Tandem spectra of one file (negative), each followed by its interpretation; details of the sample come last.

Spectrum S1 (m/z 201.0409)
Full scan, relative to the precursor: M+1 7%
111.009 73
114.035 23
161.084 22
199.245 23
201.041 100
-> Ion formula C8H9O6-; adduct and structure open. Confidence 0.98. It comes off at 175 s. Collision energy 30.
Structure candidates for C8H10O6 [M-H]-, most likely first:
- Ethyl aconitate, CCOC(=O)C=C(CC(=O)O)C(=O)O 0.10
- COC(=O)C1C2OC2C(O)C2OC21O 0.03
- not listed 0.87
Peak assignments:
- 111.009 C5H3O3-
- 201.041 precursor

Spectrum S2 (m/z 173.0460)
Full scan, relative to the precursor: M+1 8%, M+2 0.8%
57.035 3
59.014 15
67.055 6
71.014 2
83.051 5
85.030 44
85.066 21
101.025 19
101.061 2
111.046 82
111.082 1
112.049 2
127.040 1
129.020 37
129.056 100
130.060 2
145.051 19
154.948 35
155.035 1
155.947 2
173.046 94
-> Ion formula C7H9O5-; adduct and structure open. Confidence 1.00. It comes off at 180 s. Collision energy 30.
Peak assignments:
- 59.014 C2H3O2-
- 67.055 C5H7-
- 83.051 C5H7O-
- 85.030 C4H5O2-
- 85.066 C5H9O-
- 101.025 C4H5O3-
- 111.046 C6H7O2-
- 129.020 C5H5O4-
- 129.056 C6H9O3-
- 145.051 C6H9O4-
- 173.046 precursor

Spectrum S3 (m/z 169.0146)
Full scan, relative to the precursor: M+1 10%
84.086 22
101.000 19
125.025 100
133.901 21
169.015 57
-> Likely formula C7H6O5 ([M-H]-, ion C7H5O5-). Confidence 0.94. It comes off at 181 s. Collision energy 30.
Structure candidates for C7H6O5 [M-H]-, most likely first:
- Phloroglucinol carboxylic acid, O=C(O)c1c(O)cc(O)cc1O 0.30
- Gallic acid, O=C(O)c1cc(O)c(O)c(O)c1 0.13
- 5-hydroxy-2-methyl-4-oxopyran-3-carboxylic acid, Cc1occ(O)c(=O)c1C(=O)O 0.04
- not listed 0.53
Peak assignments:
- 125.025 C6H5O3-
- 169.015 precursor

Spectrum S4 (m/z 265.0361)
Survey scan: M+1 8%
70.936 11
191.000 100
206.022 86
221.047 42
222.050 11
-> Ion formula C12H9O7-; adduct and structure open. Confidence 0.99. It comes off at 200 s. Collision energy 30.
Peak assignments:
- 206.022 C10H6O5-•
- 221.047 C11H9O5-

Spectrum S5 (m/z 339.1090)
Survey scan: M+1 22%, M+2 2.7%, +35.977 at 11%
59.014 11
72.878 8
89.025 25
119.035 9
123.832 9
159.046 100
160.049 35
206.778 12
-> Likely formula C16H20O8 ([M-H]-, ion C16H19O8-). Confidence 0.97. It comes off at 209 s. Collision energy 30.
Peak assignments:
- 59.014 C2H3O2-
- 89.025 C3H5O3-
- 119.035 C4H7O4-
- 159.046 C10H7O2-

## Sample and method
Organism: Staphylococcus xylosus
MS platform: Thermo Orbitrap Exploris 120
Strain: isolate E63
Material: sterilized milk culture
Group: psychrophile
Treatment: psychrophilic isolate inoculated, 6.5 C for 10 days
Method: negative ion mode
This injection: chromatography: Reversed phase; ACQUITY UPLC HSS T3 (150 x 2.1mm,1.8um)
Project: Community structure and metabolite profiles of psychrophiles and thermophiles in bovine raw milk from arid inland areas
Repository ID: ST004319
